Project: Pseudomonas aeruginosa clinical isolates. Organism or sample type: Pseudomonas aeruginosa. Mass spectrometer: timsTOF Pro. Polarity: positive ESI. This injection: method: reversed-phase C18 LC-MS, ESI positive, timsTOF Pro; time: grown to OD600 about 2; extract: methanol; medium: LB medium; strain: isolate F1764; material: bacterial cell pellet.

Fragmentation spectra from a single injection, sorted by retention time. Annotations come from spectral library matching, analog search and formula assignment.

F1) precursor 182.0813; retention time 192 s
(56.0493 6) (65.0379 15)(C5H5+) (70.0636 4) (77.0359 4) (81.0437 4) (91.0541 100)(C7H7+ (loss of C2H5NO3))
(92.0580 9) (95.0478 4) (97.0765 4) (97.9688 15) (103.0551 8)(C8H7+ (loss of CH5NO3)) (105.0490 4)
(107.0491 13)(C7H7O+ (loss of C2H5NO2)) (110.0715 7) (113.9600 4) (116.0727 4) (119.0501 74)(C8H7O+ (loss of CH5NO2)) (123.0450 14)(C7H7O2+ (loss of C2H5NO))
(130.0861 4) (136.0763 77)(C8H10NO+ (loss of CH2O2)) (137.0794 11) (147.0458 8)
ID: C9H11NO3, [M+H]+: Tyrosine or an isomer (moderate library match). NC(Cc1ccc(O)cc1)C(=O)O The spectrum does not separate it from 3-Hydroxyphenylalanine (NC(Cc1cccc(O)c1)C(=O)O).

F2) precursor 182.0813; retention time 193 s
(47.9590 10) (51.0230 7)(C4H3+) (63.9418 7) (65.0384 45)(C5H5+) (70.0651 11) (77.0375 8)
(83.0627 6) (84.0813 7) (84.9373 6) (91.0545 100)(C7H7+ (loss of C2H5NO3)) (92.0583 6) (103.0548 6)(C8H7+ (loss of CH5NO3))
(107.0501 7)(C7H7O+ (loss of C2H5NO2)) (110.0721 16) (119.0489 80)(C8H7O+ (loss of CH5NO2)) (123.0424 7) (129.0481 7) (134.9438 6)
(136.0764 80)(C8H10NO+ (loss of CH2O2)) (137.0796 11) (147.0447 6)(C9H7O2+ (loss of H2O + NH3)) (171.1886 7)
ID: Level 3: C9H11NO3 | [M+H]+ | Tyrosine or isomer | NC(Cc1ccc(O)cc1)C(=O)O Ambiguous: 3-Hydroxyphenylalanine (NC(Cc1cccc(O)c1)C(=O)O) fits too.

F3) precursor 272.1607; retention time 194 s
(55.0532 8) (56.0484 6) (57.0564 6) (60.0539 5) (67.0424 6) (70.0643 85)(C4H8N+)
(71.0689 8) (71.0838 5) (72.0806 64)(C4H10N+) (74.0598 10)(C3H8NO+) (84.0439 13)(C4H6NO+) (86.0964 5)(C5H12N+)
(98.0615 8) (110.0700 6) (112.1121 6)(C7H14N+) (130.0645 4)(C9H8N+) (142.0515 5) (147.1149 5)
(157.0966 4)(C7H13N2O2+) (173.0919 100)(C7H13N2O3+ (loss of C5H9NO)) (174.0772 6)(C7H12NO4+ (loss of C5H10N2)) (174.0942 13)
ID: Ion C12H22N3O4+, likely [M+H]+ of C12H21N3O4; structure open.
Possible structures for C12H21N3O4 [M+H]+ (probability): Val-Pro-Gly, CC(C)C(N)C(=O)N1CCCC1C(=O)NCC(=O)O: 0.46; none of these: 0.54

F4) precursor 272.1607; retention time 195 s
(55.0538 6)(C4H7+) (56.0569 4) (70.0640 67) (71.0689 4) (72.0803 18)(C4H10N+) (82.9799 3)
(84.0433 13) (84.0802 7)(C5H10N+) (99.1008 3) (107.0498 5)(C7H7O+) (110.0711 9)(C5H8N3+) (116.0728 3)
(122.0712 5)(C6H8N3+) (130.0645 4)(C9H8N+) (134.0608 4) (137.0481 6) (140.9854 3) (147.1152 4)
(149.0770 4) (173.0920 100)(C7H13N2O3+ (loss of C5H9NO)) (174.0984 9) (185.1063 3)
ID: Ion C12H22N3O4+, likely [M+H]+ of C12H21N3O4; structure open.
Possible structures for C12H21N3O4 [M+H]+ (probability): Val-Pro-Gly, CC(C)C(N)C(=O)N1CCCC1C(=O)NCC(=O)O: 0.46; none of these: 0.54

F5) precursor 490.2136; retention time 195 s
(56.0487 5)(C3H6N+) (70.0645 58)(C4H8N+) (71.0678 5) (74.0596 22)(C3H8NO+) (84.0441 6)(C4H6NO+) (86.0966 8)(C5H12N+)
(101.0714 7)(C4H9N2O+) (102.0551 4) (128.0705 4)(C6H10NO2+) (129.0659 6)(C5H9N2O2+) (133.0614 5)(C4H9N2O3+) (141.1026 5)(C7H13N2O+)
(169.0964 10)(C8H13N2O2+) (171.0757 6)(C7H11N2O3+) (189.0876 9)(C7H13N2O4+) (203.1026 100)(C8H15N2O4+) (204.1124 5)(C11H14N3O+) (217.0820 39)(C8H13N2O5+)
(217.1197 4) (226.0828 4)(C9H12N3O4+) (274.1392 13)(C11H20N3O5+) (288.1205 8)
ID: Ion C19H32N5O10+, likely [M+H]+ of C19H31N5O10; structure open.

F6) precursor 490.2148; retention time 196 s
(56.0487 3) (57.0318 3) (70.0647 56)(C4H8N+) (71.0681 4) (74.0593 23)(C3H8NO+) (84.0438 3)
(86.0956 7)(C5H12N+) (102.0555 5)(C4H8NO2+) (126.0562 6) (129.0660 10)(C5H9N2O2+) (130.0504 7)(C5H8NO3+) (145.0623 5)
(169.0977 5)(C8H13N2O2+) (171.0759 4) (189.0887 5) (203.1029 100)(C8H15N2O4+) (204.1063 8) (217.0816 32)(C8H13N2O5+)
(274.1411 7) (288.1218 8)(C16H18NO4+) (289.1219 3) (377.1294 4)
ID: Ion C19H32N5O10+, likely [M+H]+ of C19H31N5O10; structure open.

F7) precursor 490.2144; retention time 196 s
(56.0496 5)(C3H6N+) (70.0646 93)(C4H8N+) (71.0676 6) (74.0594 31)(C3H8NO+) (84.0440 22)(C4H6NO+) (86.0959 12)(C5H12N+)
(101.0712 6)(C4H9N2O+) (110.0608 4)(C6H8NO+) (129.0662 3) (169.0972 12)(C8H13N2O2+) (171.0768 10)(C7H11N2O3+) (185.0905 3)
(189.0867 10)(C7H13N2O4+) (203.1033 100)(C8H15N2O4+) (204.1074 6) (217.0829 38)(C8H13N2O5+) (218.0858 5) (244.0919 6)(C9H14N3O5+)
(274.1383 14)(C11H20N3O5+) (275.1434 4) (288.1189 5)(C11H18N3O6+) (490.2158 3)(precursor)
ID: Ion C19H32N5O10+, likely [M+H]+ of C19H31N5O10; structure open.

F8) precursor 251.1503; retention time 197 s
(56.0488 12)(C3H6N+) (77.0375 8) (81.0440 16)(C4H5N2+) (82.0514 9) (83.0602 33)(C4H7N2+) (84.0803 5)(C5H10N+)
(86.0965 19)(C5H12N+) (91.0540 5)(C7H7+) (93.0455 14)(C5H5N2+) (93.0695 10)(C7H9+) (103.0548 21)(C8H7+) (105.0448 8)(C6H5N2+)
(110.0713 89)(C5H8N3+) (120.0812 100)(C8H10N+) (129.1024 11)(C6H13N2O+) (131.0685 6) (137.1083 5)(C8H13N2+) (142.0389 5)
(166.0636 6) (178.1342 12)(C10H16N3+ (loss of C2H3NO2)) (223.1533 8) (251.1505 45)(precursor)
ID: Composition C12H19N4O2+; not identified further.
Possible structures for C12H18N4O2 [M+H]+ (probability): Cyclo(histidyl-leucyl), CC(C)CC1NC(=O)C(Cc2cnc[nH]2)NC1=O: 0.13; none of these: 0.87
